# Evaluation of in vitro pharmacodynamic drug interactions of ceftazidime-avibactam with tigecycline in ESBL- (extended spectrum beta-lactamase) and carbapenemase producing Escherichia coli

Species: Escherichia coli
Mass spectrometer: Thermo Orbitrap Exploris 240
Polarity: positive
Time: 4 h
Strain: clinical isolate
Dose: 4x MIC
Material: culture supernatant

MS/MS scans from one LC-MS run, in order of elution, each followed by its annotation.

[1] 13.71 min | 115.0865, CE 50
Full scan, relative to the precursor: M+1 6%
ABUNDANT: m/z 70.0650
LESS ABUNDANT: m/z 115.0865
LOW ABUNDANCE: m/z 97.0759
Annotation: Composition C5H11N2O+; not identified further. Likely class: Carboxylic acids and derivatives. (p = 1.00).
Chance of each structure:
  0.27 3-aminopiperidin-2-one, NC1CCCNC1=O as [M+H]+
  0.27 Ornithine, NCCCC(N)C(=O)O as [M+H-H2O]+
  0.07 prolinamide, NC(=O)C1CCCN1 as [M+H]+
  0.39 not listed
Peak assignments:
  m/z 115.0865 C5H11N2O+ (precursor)
  m/z 97.0759 C5H9N2+ loss of H2O
  m/z 70.0650 C4H8N+ loss of CH3NO

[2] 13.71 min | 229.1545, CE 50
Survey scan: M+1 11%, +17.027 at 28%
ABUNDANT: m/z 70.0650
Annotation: Composition C11H21N2O3+; not identified further. Possibly formed in the source. (p = 0.95).
Peak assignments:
  m/z 70.0650 C4H8N+

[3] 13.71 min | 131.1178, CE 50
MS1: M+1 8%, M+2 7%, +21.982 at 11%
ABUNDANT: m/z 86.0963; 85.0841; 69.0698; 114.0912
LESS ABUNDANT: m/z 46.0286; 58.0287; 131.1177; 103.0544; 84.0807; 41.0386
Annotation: Ion C6H15N2O+, likely [M+H]+ of C6H14N2O; structure open. (p = 0.97).
Chance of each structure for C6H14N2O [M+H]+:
  0.45 N-(5-aminopentyl)formamide, NCCCCCNC=O
  0.55 not listed
Peak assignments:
  m/z 131.1177 C6H15N2O+ (precursor)
  m/z 114.0912 C6H12NO+ loss of NH3
  m/z 86.0963 C5H12N+ loss of CH3NO
  m/z 84.0807 C5H10N+ loss of CH5NO
  m/z 69.0698 C5H9+ loss of CH6N2O
  m/z 58.0287 C2H4NO+ loss of C4H11N
  m/z 46.0286 CH4NO+ loss of C5H11N
  m/z 41.0386 C3H5+ loss of C3H10N2O

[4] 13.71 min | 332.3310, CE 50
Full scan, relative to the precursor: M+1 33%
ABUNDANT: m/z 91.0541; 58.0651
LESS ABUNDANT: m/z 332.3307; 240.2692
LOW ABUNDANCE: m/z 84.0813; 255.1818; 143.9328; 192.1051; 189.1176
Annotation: [M]+ of C23H42N: Benzyl-dimethyl-tetradecylammonium, CCCCCCCCCCCCCC[N+](C)(C)Cc1ccccc1, or an isomer much like it. Likely class: Benzene and substituted derivatives. (p = 0.95).
Chance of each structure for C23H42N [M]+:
  0.95 Benzyl-dimethyl-tetradecylammonium, CCCCCCCCCCCCCC[N+](C)(C)Cc1ccccc1
  0.05 not listed
Peak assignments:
  m/z 332.3307 C23H42N+ (precursor)
  m/z 240.2692 C16H34N+ loss of C7H8
  m/z 91.0541 C7H7+
  m/z 84.0813 C5H10N+
  m/z 58.0651 C3H8N+

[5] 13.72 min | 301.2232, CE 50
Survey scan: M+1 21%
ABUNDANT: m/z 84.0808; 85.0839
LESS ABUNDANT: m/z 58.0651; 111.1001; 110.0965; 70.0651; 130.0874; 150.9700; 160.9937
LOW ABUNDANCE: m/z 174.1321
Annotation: Composition C14H29N4O3+; not identified further. This ion alone may not settle the call. (p = 0.96).
Peak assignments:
  m/z 110.0965 C7H12N+
  m/z 84.0808 C5H10N+
  m/z 70.0651 C4H8N+
  m/z 58.0651 C3H8N+
